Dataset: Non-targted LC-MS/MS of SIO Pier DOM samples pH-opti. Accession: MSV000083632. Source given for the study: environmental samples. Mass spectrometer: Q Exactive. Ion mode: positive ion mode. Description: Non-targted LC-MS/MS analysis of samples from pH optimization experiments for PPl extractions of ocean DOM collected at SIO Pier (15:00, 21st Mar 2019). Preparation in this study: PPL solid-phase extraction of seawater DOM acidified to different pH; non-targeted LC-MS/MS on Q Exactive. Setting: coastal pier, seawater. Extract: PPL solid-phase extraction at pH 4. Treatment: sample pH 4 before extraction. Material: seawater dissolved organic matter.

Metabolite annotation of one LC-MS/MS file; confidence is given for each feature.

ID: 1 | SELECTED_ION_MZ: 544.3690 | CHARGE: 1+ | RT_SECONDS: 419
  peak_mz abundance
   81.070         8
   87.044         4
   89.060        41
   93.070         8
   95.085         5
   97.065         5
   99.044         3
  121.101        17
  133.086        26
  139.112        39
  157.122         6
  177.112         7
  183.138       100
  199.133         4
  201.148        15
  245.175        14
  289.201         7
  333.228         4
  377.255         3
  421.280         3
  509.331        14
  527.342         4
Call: Ion C25H54NO11+, likely [M+NH4]+ of C25H50O11; structure open. (p = 0.99).
Annotated peaks: 509.331: C25H49O10+ loss of H2O + NH3 | 289.201: C15H29O5+ | 245.175: C13H25O4+ | 201.148: C11H21O3+ | 183.138: C11H19O2+ | 177.112: C8H17O4+ | 157.122: C9H17O2+ | 139.112: C9H15O+ | 133.086: C6H13O3+ | 121.101: C9H13+ | 97.065: C6H9O+ | 95.085: C7H11+ | 93.070: C7H9+ | 89.060: C4H9O2+ | 81.070: C6H9+

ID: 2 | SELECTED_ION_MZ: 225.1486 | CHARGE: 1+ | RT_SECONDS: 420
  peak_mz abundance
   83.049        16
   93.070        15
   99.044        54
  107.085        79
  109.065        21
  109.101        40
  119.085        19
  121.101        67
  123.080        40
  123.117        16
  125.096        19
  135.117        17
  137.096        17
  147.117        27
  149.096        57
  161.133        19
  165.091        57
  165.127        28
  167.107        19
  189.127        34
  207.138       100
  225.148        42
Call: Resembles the [M+H]+ spectrum of 7-methylidene-10-oxo-4-propan-2-ylundec-5-enoic acid (C=C(C=CC(CCC(=O)O)C(C)C)CCC(C)=O, m/z 253.1798); the precursor differs by -C2H4. Ion C13H21O3+, neutral C13H20O3. The formula is firmer than the structure.
Annotated peaks: 225.148: precursor | 207.138: C13H19O2+ loss of H2O | 189.127: C13H17O+ loss of 2 H2O | 167.107: C10H15O2+ loss of C3H6O | 165.127: C11H17O+ loss of C2H4O2 | 165.091: C10H13O2+ loss of C3H8O | 161.133: C12H17+ loss of CH2O2 + H2O | 149.096: C10H13O+ loss of C3H8O2 | 147.117: C11H15+ loss of C2H6O3 | 137.096: C9H13O+ loss of C4H8O2 | 135.117: C10H15+ loss of C3H6O3 | 123.080: C8H11O+ loss of C5H10O2 | 121.101: C9H13+ loss of C4H8O3 | 119.085: C9H11+ loss of C4H10O3 | 109.101: C8H13+ loss of C5H8O3 | 109.065: C7H9O+ loss of C6H12O2 | 107.085: C8H11+ loss of C5H10O3 | 99.044: C5H7O2+ loss of C8H14O | 93.070: C7H9+ loss of C6H12O3 | 83.049: C5H7O+ loss of C8H14O2

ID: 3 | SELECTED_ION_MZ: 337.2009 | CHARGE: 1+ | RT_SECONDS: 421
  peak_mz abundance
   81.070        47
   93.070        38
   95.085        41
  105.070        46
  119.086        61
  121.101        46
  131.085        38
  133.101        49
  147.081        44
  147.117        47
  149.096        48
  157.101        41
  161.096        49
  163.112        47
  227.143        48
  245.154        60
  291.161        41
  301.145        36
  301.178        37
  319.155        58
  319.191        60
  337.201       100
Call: Ion formula C19H29O5+; adduct and structure open. (p = 1.00).
Annotated peaks: 337.201: precursor | 245.154: C16H21O2+ loss of C3H8O3 | 227.143: C16H19O+ loss of C3H10O4 | 163.112: C11H15O+ loss of C8H14O4 | 161.096: C11H13O+ loss of C8H16O4 | 157.101: C12H13+ loss of C7H16O5 | 149.096: C10H13O+ loss of C9H16O4 | 147.117: C11H15+ loss of C8H14O5 | 147.081: C10H11O+ loss of C9H18O4 | 133.101: C10H13+ | 131.085: C10H11+ | 121.101: C9H13+ | 119.086: C9H11+ | 105.070: C8H9+ | 95.085: C7H11+ | 93.070: C7H9+ | 81.070: C6H9+

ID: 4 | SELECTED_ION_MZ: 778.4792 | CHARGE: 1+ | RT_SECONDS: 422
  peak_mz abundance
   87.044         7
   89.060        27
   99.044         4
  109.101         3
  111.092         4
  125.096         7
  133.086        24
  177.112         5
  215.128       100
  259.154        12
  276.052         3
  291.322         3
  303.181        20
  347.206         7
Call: Ion C35H72NO17+, likely [M+NH4]+ of C35H68O17; structure open. (p = 0.98).
Annotated peaks: 347.206: C17H31O7+ | 303.181: C15H27O6+ | 259.154: C13H23O5+ | 215.128: C11H19O4+ | 177.112: C8H17O4+ | 133.086: C6H13O3+ | 125.096: C8H13O+ | 99.044: C5H7O2+ | 89.060: C4H9O2+ | 87.044: C4H7O2+
Possible structures for C35H68O17 [M+NH4]+ (probability): O=C(O)CCCCCCCC(=O)OCCOCCOCCOCCOCCOCCOCCOCCOCCOCCOCCOCCOCCO (in silico), p=22% | not listed, p=78%

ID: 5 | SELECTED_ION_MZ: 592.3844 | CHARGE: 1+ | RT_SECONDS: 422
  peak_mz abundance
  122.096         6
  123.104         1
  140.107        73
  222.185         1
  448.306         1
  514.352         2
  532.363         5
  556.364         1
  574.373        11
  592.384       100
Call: Ion formula C33H54NO8+; adduct and structure open. (p = 0.91).
Annotated peaks: 592.384: precursor | 574.373: C33H52NO7+ loss of H2O | 532.363: C31H50NO6+ loss of C2H4O2 | 140.107: C8H14NO+ | 122.096: C8H12N+

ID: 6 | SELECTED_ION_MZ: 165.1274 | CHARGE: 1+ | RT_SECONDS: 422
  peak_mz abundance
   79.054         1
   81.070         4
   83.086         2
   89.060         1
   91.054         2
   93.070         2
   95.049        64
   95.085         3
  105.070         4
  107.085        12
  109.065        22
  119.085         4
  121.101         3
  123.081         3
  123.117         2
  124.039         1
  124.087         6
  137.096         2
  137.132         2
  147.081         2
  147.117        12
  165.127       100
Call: Level 3: related to the [M+H]+ ion of Cashmeran, CC1C(C)(C)C2=C(C(=O)CCC2)C1(C)C, with -C3H6 (-42.0470 Da). That gives C11H16O ([M+H]+). Treat the relationship as a lead only. Possibly an in-source product of 2.
Annotated peaks: 165.127: precursor | 147.117: C11H15+ loss of H2O | 137.096: C9H13O+ loss of C2H4 | 123.081: C8H11O+ loss of C3H6 | 121.101: C9H13+ loss of C2H4O | 119.085: C9H11+ loss of C2H6O | 109.065: C7H9O+ loss of C4H8 | 107.085: C8H11+ loss of C3H6O | 105.070: C8H9+ loss of C3H8O | 95.085: C7H11+ loss of C4H6O | 95.049: C6H7O+ loss of C5H10 | 93.070: C7H9+ loss of C4H8O | 91.054: C7H7+ loss of C4H10O | 81.070: C6H9+ loss of C5H8O | 79.054: C6H7+ loss of C5H10O

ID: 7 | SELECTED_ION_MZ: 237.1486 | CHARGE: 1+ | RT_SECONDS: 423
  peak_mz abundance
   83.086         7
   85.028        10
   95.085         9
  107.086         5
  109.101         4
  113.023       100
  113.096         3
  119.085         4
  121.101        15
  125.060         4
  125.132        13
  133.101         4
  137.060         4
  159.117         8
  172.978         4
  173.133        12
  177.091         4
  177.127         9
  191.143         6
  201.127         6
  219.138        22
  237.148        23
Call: Ion formula C14H21O3+; adduct and structure open. (p = 1.00).
Annotated peaks: 237.148: precursor | 219.138: C14H19O2+ loss of H2O | 201.127: C14H17O+ loss of 2 H2O | 191.143: C13H19O+ loss of CH2O2 | 177.127: C12H17O+ loss of C2H4O2 | 177.091: C11H13O2+ loss of C3H8O | 173.133: C13H17+ loss of CH2O2 + H2O | 159.117: C12H15+ loss of C2H6O3 | 125.132: C9H17+ loss of C5H4O3 | 121.101: C9H13+ loss of C5H8O3 | 113.023: C5H5O3+ loss of C9H16 | 107.086: C8H11+ loss of C6H10O3 | 95.085: C7H11+ loss of C7H10O3 | 85.028: C4H5O2+ loss of C10H16O | 83.086: C6H11+ loss of C8H10O3

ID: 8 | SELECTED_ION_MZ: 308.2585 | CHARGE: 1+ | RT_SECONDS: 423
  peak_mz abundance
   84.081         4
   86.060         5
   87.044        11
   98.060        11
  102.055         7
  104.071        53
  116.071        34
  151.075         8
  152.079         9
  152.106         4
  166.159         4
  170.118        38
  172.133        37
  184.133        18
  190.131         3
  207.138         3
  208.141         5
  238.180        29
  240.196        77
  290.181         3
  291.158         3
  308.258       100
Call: Ion formula C19H34NO2+; adduct and structure open. (p = 1.00).
Annotated peaks: 308.258: precursor | 240.196: C14H26NO2+ loss of C5H8 | 238.180: C14H24NO2+ loss of C5H10 | 184.133: C10H18NO2+ loss of C9H16 | 172.133: C9H18NO2+ loss of C10H16 | 170.118: C9H16NO2+ loss of C10H18 | 166.159: C11H20N+ loss of C8H14O2 | 152.106: C9H14NO+ loss of C10H20O | 151.075: C9H11O2+ loss of C10H23N | 116.071: C5H10NO2+ loss of C14H24 | 104.071: C4H10NO2+ | 102.055: C4H8NO2+ | 98.060: C5H8NO+ | 87.044: C4H7O2+ | 86.060: C4H8NO+ | 84.081: C5H10N+

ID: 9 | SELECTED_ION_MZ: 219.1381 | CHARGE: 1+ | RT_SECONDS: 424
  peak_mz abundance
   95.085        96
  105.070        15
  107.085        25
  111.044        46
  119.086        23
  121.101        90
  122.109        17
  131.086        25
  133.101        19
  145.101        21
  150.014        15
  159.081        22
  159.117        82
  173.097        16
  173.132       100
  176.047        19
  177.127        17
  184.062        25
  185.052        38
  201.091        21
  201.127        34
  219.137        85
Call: Ion formula C14H19O2+; adduct and structure open. (p = 1.00) Co-elutes with 7, which gives this ion as a fragment: possibly formed in the source.
Annotated peaks: 219.137: precursor | 201.127: C14H17O+ loss of H2O | 177.127: C12H17O+ loss of C2H2O | 173.132: C13H17+ loss of CH2O2 | 173.097: C12H13O+ loss of C2H6O | 159.117: C12H15+ loss of C2H4O2 | 159.081: C11H11O+ loss of C3H8O | 145.101: C11H13+ loss of C3H6O2 | 133.101: C10H13+ loss of C4H6O2 | 131.086: C10H11+ loss of C4H8O2 | 121.101: C9H13+ loss of C5H6O2 | 119.086: C9H11+ loss of C5H8O2 | 111.044: C6H7O2+ loss of C8H12 | 107.085: C8H11+ loss of C6H8O2 | 105.070: C8H9+ loss of C6H10O2 | 95.085: C7H11+ loss of C7H8O2

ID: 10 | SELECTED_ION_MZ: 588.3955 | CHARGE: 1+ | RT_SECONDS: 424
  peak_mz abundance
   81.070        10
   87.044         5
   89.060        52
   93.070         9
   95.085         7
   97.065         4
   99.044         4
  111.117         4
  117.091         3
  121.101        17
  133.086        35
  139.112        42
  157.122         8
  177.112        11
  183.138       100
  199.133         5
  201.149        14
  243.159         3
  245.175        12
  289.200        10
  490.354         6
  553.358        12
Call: Ion C27H58NO12+, likely [M+NH4]+ of C27H54O12; structure open. (p = 0.99).
Annotated peaks: 553.358: C27H53O11+ loss of H2O + NH3 | 289.200: C15H29O5+ | 245.175: C13H25O4+ | 201.149: C11H21O3+ | 199.133: C11H19O3+ | 183.138: C11H19O2+ | 177.112: C8H17O4+ | 157.122: C9H17O2+ | 139.112: C9H15O+ | 133.086: C6H13O3+ | 121.101: C9H13+ | 95.085: C7H11+ | 93.070: C7H9+ | 89.060: C4H9O2+ | 87.044: C4H7O2+ | 81.070: C6H9+

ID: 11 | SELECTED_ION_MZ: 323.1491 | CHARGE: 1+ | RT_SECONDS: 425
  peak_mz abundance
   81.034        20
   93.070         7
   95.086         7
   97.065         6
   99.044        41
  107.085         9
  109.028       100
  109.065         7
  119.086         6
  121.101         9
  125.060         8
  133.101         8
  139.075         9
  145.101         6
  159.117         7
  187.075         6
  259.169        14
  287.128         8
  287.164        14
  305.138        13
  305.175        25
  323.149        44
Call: Ion C17H23O6+, likely [M+H]+ of C17H22O6; structure open. (p = 0.80).
Annotated peaks: 323.149: precursor | 305.138: C17H21O5+ loss of H2O | 287.128: C17H19O4+ loss of 2 H2O | 187.075: C12H11O2+ loss of C5H12O4 | 159.117: C12H15+ loss of C5H8O6 | 145.101: C11H13+ loss of C6H10O6 | 139.075: C8H11O2+ loss of C9H12O4 | 133.101: C10H13+ loss of C7H10O6 | 125.060: C7H9O2+ loss of C10H14O4 | 121.101: C9H13+ | 119.086: C9H11+ | 109.065: C7H9O+ | 109.028: C6H5O2+ | 107.085: C8H11+ | 99.044: C5H7O2+ | 97.065: C6H9O+ | 95.086: C7H11+ | 93.070: C7H9+ | 81.034: C5H5O+

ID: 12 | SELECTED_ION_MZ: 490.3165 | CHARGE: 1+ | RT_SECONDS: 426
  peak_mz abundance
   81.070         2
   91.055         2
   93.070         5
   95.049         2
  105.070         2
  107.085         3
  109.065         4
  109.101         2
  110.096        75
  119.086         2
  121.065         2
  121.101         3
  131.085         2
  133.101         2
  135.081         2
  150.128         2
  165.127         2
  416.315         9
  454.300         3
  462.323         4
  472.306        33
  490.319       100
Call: Ion formula C28H44NO6+; adduct and structure open. (p = 1.00).
Annotated peaks: 490.319: precursor | 472.306: C28H42NO5+ loss of H2O | 416.315: C26H42NO3+ loss of C2H2O3 | 110.096: C7H12N+ | 109.065: C7H9O+ | 107.085: C8H11+ | 93.070: C7H9+

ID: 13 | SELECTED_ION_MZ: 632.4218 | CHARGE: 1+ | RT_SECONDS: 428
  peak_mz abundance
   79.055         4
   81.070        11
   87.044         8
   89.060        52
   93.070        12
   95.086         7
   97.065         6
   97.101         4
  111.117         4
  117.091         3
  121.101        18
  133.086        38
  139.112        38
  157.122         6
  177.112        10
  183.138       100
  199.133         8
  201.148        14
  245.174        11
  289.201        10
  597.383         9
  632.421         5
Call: Ion C29H62NO13+, likely [M+NH4]+ of C29H58O13; structure open. (p = 0.98).
Annotated peaks: 632.421: precursor | 597.383: C29H57O12+ loss of H2O + NH3 | 289.201: C15H29O5+ | 245.174: C13H25O4+ | 201.148: C11H21O3+ | 199.133: C11H19O3+ | 183.138: C11H19O2+ | 177.112: C8H17O4+ | 157.122: C9H17O2+ | 139.112: C9H15O+ | 133.086: C6H13O3+ | 121.101: C9H13+ | 111.117: C8H15+ | 97.101: C7H13+ | 97.065: C6H9O+ | 95.086: C7H11+ | 93.070: C7H9+ | 89.060: C4H9O2+ | 87.044: C4H7O2+ | 81.070: C6H9+ | 79.055: C6H7+

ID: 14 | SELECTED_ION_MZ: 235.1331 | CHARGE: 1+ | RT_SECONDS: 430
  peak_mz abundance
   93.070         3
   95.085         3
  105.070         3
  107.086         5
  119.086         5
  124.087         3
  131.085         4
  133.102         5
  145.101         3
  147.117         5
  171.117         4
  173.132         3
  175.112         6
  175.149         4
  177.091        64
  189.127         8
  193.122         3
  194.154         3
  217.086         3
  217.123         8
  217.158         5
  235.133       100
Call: Ion formula C14H19O3+; adduct and structure open. (p = 1.00).
Annotated peaks: 235.133: precursor | 217.123: C14H17O2+ loss of H2O | 193.122: C12H17O2+ loss of C2H2O | 189.127: C13H17O+ loss of CH2O2 | 177.091: C11H13O2+ loss of C3H6O | 175.112: C12H15O+ loss of C2H4O2 | 173.132: C13H17+ loss of CH2O3 | 171.117: C13H15+ loss of CH2O2 + H2O | 147.117: C11H15+ loss of C3H4O3 | 145.101: C11H13+ loss of C3H6O3 | 133.102: C10H13+ loss of C4H6O3 | 131.085: C10H11+ loss of C4H8O3 | 119.086: C9H11+ loss of C5H8O3 | 107.086: C8H11+ loss of C6H8O3 | 105.070: C8H9+ loss of C6H10O3 | 95.085: C7H11+ loss of C7H8O3 | 93.070: C7H9+ loss of C7H10O3

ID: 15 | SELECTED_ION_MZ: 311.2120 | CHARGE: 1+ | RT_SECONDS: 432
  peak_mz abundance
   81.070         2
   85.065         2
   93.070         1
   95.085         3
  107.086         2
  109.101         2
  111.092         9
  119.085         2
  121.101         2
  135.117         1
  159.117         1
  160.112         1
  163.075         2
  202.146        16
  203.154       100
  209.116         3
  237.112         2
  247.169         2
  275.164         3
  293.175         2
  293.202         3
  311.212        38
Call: Ion formula C20H27N2O+; adduct and structure open. (p = 0.94).
Annotated peaks: 311.212: precursor | 203.154: C13H19N2+ loss of C7H8O | 202.146: C13H18N2+• | 111.092: C6H11N2+

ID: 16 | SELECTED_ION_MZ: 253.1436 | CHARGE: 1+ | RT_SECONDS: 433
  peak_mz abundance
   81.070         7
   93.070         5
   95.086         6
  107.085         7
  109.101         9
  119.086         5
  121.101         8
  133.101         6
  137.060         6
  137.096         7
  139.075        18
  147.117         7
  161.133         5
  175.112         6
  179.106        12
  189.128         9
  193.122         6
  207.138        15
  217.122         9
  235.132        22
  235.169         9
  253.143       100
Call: Level 3: related to the [M+H-H2O]+ ion of artemisinin, CC1CCC2C(C)C(=O)OC3OC4(C)CCC1C32OO4, with -C (-12.0000 Da). Ion formula C14H21O4+. The link is tentative.
Annotated peaks: 253.143: precursor | 235.132: C14H19O3+ loss of H2O | 217.122: C14H17O2+ loss of 2 H2O | 207.138: C13H19O2+ loss of CH2O2 | 193.122: C12H17O2+ loss of C2H4O2 | 189.128: C13H17O+ loss of CH2O2 + H2O | 179.106: C11H15O2+ loss of C3H6O2 | 175.112: C12H15O+ loss of C2H6O3 | 161.133: C12H17+ loss of C2H4O4 | 147.117: C11H15+ loss of C3H6O4 | 139.075: C8H11O2+ loss of C6H10O2 | 137.096: C9H13O+ loss of C5H8O3 | 133.101: C10H13+ loss of C4H8O4 | 121.101: C9H13+ loss of C5H8O4 | 119.086: C9H11+ loss of C5H10O4 | 109.101: C8H13+ loss of C6H8O4 | 107.085: C8H11+ loss of C6H10O4 | 95.086: C7H11+ loss of C7H10O4 | 93.070: C7H9+ loss of C7H12O4 | 81.070: C6H9+ loss of C8H12O4

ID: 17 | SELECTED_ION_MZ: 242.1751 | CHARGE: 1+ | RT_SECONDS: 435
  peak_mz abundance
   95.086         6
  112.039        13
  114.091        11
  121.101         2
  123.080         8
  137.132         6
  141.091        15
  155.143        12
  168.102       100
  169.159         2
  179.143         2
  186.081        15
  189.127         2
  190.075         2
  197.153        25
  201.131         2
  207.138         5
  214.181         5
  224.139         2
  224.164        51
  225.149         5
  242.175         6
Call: Ion C13H24NO3+, likely [M+H]+ of C13H23NO3; structure open. (p = 0.85).
Annotated peaks: 242.175: precursor | 225.149: C13H21O3+ loss of NH3 | 224.164: C13H22NO2+ loss of H2O | 214.181: C12H24NO2+ loss of CO | 207.138: C13H19O2+ loss of H2O + NH3 | 197.153: C12H21O2+ loss of CH3NO | 168.102: C9H14NO2+ loss of C4H10O | 155.143: C10H19O+ loss of C3H5NO2 | 141.091: C8H13O2+ loss of C5H11NO | 137.132: C10H17+ loss of C3H7NO3 | 123.080: C8H11O+ loss of C5H13NO2 | 114.091: C6H12NO+ loss of C7H12O2 | 112.039: C5H6NO2+ loss of C8H18O | 95.086: C7H11+ loss of C6H13NO3

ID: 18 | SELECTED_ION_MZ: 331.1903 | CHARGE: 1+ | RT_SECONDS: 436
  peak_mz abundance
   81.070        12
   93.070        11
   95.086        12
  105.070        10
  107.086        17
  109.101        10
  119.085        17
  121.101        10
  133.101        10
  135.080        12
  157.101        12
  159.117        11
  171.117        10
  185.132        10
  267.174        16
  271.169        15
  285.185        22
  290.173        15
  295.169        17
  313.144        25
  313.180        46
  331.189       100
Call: Ion formula C20H27O4+; adduct and structure open. (p = 1.00).
Annotated peaks: 331.189: precursor | 313.180: C20H25O3+ loss of H2O | 295.169: C20H23O2+ loss of 2 H2O | 285.185: C19H25O2+ loss of CH2O2 | 271.169: C18H23O2+ loss of C2H4O2 | 267.174: C19H23O+ loss of CH2O2 + H2O | 185.132: C14H17+ loss of C6H10O4 | 171.117: C13H15+ loss of C7H12O4 | 159.117: C12H15+ loss of C8H12O4 | 157.101: C12H13+ loss of C8H14O4 | 135.080: C9H11O+ loss of C11H16O3 | 133.101: C10H13+ loss of C10H14O4 | 121.101: C9H13+ | 119.085: C9H11+ | 109.101: C8H13+ | 107.086: C8H11+ | 105.070: C8H9+ | 95.086: C7H11+ | 93.070: C7H9+ | 81.070: C6H9+

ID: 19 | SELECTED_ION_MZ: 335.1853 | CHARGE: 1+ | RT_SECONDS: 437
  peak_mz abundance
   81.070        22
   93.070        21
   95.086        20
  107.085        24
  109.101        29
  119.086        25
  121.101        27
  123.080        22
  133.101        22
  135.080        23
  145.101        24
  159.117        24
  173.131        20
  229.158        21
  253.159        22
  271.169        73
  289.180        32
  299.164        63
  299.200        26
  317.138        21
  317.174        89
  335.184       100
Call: Ion formula C19H27O5+; adduct and structure open. (p = 1.00).
Annotated peaks: 335.184: precursor | 317.174: C19H25O4+ loss of H2O | 299.164: C19H23O3+ loss of 2 H2O | 289.180: C18H25O3+ loss of CH2O2 | 271.169: C18H23O2+ loss of CH2O2 + H2O | 253.159: C18H21O+ loss of CH6O4 | 229.158: C16H21O+ loss of C3H6O4 | 173.131: C13H17+ loss of C6H10O5 | 159.117: C12H15+ loss of C7H12O5 | 145.101: C11H13+ loss of C8H14O5 | 135.080: C9H11O+ | 133.101: C10H13+ | 123.080: C8H11O+ | 121.101: C9H13+ | 119.086: C9H11+ | 109.101: C8H13+ | 107.085: C8H11+ | 95.086: C7H11+ | 93.070: C7H9+ | 81.070: C6H9+

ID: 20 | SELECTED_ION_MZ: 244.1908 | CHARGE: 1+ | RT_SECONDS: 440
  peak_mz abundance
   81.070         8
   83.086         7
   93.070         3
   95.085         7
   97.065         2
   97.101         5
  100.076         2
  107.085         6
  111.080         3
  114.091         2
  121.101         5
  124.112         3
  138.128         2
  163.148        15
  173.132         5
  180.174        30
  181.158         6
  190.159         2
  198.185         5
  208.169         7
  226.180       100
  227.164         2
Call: Ion C13H26NO3+, likely [M+H]+ of C13H25NO3; structure open. Likely class: Fatty Acyls. (p = 0.99).
Annotated peaks: 226.180: C13H24NO2+ loss of H2O | 208.169: C13H22NO+ loss of 2 H2O | 198.185: C12H24NO+ loss of CH2O2 | 181.158: C12H21O+ loss of CH5NO2 | 180.174: C12H22N+ loss of CH2O2 + H2O | 173.132: C13H17+ loss of H9NO3 | 163.148: C12H19+ loss of CH7NO3 | 121.101: C9H13+ loss of C4H13NO3 | 107.085: C8H11+ loss of C5H15NO3 | 97.101: C7H13+ loss of C6H13NO3 | 95.085: C7H11+ loss of C6H15NO3 | 83.086: C6H11+ loss of C7H15NO3 | 81.070: C6H9+ loss of C7H17NO3
Possible structures for C13H25NO3 [M+H]+ (probability): 13-amino-13-oxotridecanoic acid, NC(=O)CCCCCCCCCCCC(=O)O (in silico), p=21% | not listed, p=79%

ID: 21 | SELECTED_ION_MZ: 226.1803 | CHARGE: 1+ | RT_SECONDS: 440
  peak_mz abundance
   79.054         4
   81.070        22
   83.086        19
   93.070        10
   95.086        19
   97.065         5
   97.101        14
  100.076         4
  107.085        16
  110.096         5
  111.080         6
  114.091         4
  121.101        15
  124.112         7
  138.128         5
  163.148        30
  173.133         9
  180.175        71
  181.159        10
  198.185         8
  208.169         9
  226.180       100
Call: Level 3: related to the [M+H-H2O]+ ion of Brassylic acid, O=C(O)CCCCCCCCCCCC(=O)O, with +HN -O (-0.9840 Da). That gives C13H24NO2+. Most simply O replaced by NH (such as acid to amide), position undetermined. The link is tentative. May be an in-source fragment of 20.
Annotated peaks: 226.180: precursor | 208.169: C13H22NO+ loss of H2O | 181.159: C12H21O+ loss of CH3NO | 180.175: C12H22N+ loss of CH2O2 | 173.133: C13H17+ loss of 2 H2O + NH3 | 163.148: C12H19+ loss of CH5NO2 | 138.128: C9H16N+ loss of C4H8O2 | 124.112: C8H14N+ loss of C5H10O2 | 121.101: C9H13+ loss of C4H11NO2 | 114.091: C6H12NO+ loss of C7H12O | 111.080: C7H11O+ loss of C6H13NO | 110.096: C7H12N+ loss of C6H12O2 | 107.085: C8H11+ loss of C5H13NO2 | 100.076: C5H10NO+ loss of C8H14O | 97.101: C7H13+ loss of C6H11NO2 | 97.065: C6H9O+ loss of C7H15NO | 95.086: C7H11+ loss of C6H13NO2 | 93.070: C7H9+ loss of C6H15NO2 | 83.086: C6H11+ loss of C7H13NO2 | 81.070: C6H9+ loss of C7H15NO2 | 79.054: C6H7+ loss of C7H17NO2

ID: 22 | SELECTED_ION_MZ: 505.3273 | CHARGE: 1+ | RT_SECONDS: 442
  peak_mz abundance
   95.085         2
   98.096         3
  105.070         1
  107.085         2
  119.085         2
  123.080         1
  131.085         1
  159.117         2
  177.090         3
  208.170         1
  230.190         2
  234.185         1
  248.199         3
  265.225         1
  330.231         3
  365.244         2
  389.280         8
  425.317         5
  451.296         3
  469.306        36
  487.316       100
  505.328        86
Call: Ion formula C28H45N2O6+; adduct and structure open. (p = 0.97).
Annotated peaks: 505.328: precursor | 487.316: C28H43N2O5+ loss of H2O | 469.306: C28H41N2O4+ loss of 2 H2O | 425.317: C27H41N2O2+ loss of CH4O4 | 389.280: C23H37N2O3+ loss of C5H8O3

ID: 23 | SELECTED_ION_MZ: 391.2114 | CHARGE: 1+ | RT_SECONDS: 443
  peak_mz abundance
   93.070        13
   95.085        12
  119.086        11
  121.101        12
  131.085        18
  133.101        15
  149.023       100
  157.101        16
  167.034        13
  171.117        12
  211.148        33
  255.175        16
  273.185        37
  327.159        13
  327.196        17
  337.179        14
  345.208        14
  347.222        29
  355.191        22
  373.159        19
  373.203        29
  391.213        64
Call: Ion formula C22H31O6+; adduct and structure open. (p = 1.00).
Annotated peaks: 391.213: precursor | 355.191: C22H27O4+ loss of 2 H2O | 347.222: C21H31O4+ loss of CO2 | 337.179: C22H25O3+ loss of 3 H2O | 327.159: C20H23O4+ loss of C2H8O2 | 273.185: C18H25O2+ loss of C4H6O4 | 255.175: C18H23O+ loss of C4H8O5 | 211.148: C16H19+ loss of C6H12O6 | 171.117: C13H15+ | 167.034: C8H7O4+ | 157.101: C12H13+ | 149.023: C8H5O3+ | 133.101: C10H13+ | 131.085: C10H11+ | 121.101: C9H13+ | 119.086: C9H11+ | 95.085: C7H11+ | 93.070: C7H9+

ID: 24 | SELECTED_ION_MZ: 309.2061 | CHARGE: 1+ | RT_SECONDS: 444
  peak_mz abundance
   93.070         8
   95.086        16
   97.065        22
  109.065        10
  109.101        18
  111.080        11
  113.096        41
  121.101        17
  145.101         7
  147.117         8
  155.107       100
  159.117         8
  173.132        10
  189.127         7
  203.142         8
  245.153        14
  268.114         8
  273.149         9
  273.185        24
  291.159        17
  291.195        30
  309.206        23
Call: Ion formula C18H29O4+; adduct and structure open. (p = 1.00).
Annotated peaks: 309.206: precursor | 291.195: C18H27O3+ loss of H2O | 273.185: C18H25O2+ loss of 2 H2O | 245.153: C16H21O2+ loss of C2H8O2 | 203.142: C14H19O+ loss of C4H10O3 | 189.127: C13H17O+ loss of C5H12O3 | 173.132: C13H17+ loss of C5H12O4 | 159.117: C12H15+ loss of C6H14O4 | 155.107: C9H15O2+ loss of C9H14O2 | 147.117: C11H15+ loss of C7H14O4 | 145.101: C11H13+ loss of C7H16O4 | 121.101: C9H13+ loss of C9H16O4 | 113.096: C7H13O+ loss of C11H16O3 | 111.080: C7H11O+ loss of C11H18O3 | 109.101: C8H13+ | 109.065: C7H9O+ | 97.065: C6H9O+ | 95.086: C7H11+ | 93.070: C7H9+

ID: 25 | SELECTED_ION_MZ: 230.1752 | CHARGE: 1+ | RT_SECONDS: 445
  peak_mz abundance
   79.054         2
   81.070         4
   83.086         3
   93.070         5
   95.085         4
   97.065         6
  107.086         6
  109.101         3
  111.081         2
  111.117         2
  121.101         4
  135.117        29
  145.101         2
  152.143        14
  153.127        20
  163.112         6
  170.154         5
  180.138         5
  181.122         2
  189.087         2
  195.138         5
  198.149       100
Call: Ion C12H24NO3+, likely [M+H]+ of C12H23NO3; structure open. Likely class: Fatty Acyls. (p = 1.00).
Annotated peaks: 198.149: C11H20NO2+ loss of CH4O | 195.138: C12H19O2+ loss of H2O + NH3 | 180.138: C11H18NO+ loss of CH6O2 | 170.154: C10H20NO+ loss of C2H4O2 | 163.112: C11H15O+ loss of CH9NO2 | 153.127: C10H17O+ loss of C2H7NO2 | 152.143: C10H18N+ loss of C2H6O3 | 135.117: C10H15+ loss of C2H9NO3 | 107.086: C8H11+ loss of C4H13NO3 | 97.065: C6H9O+ loss of C6H15NO2 | 95.085: C7H11+ loss of C5H13NO3 | 93.070: C7H9+ loss of C5H15NO3
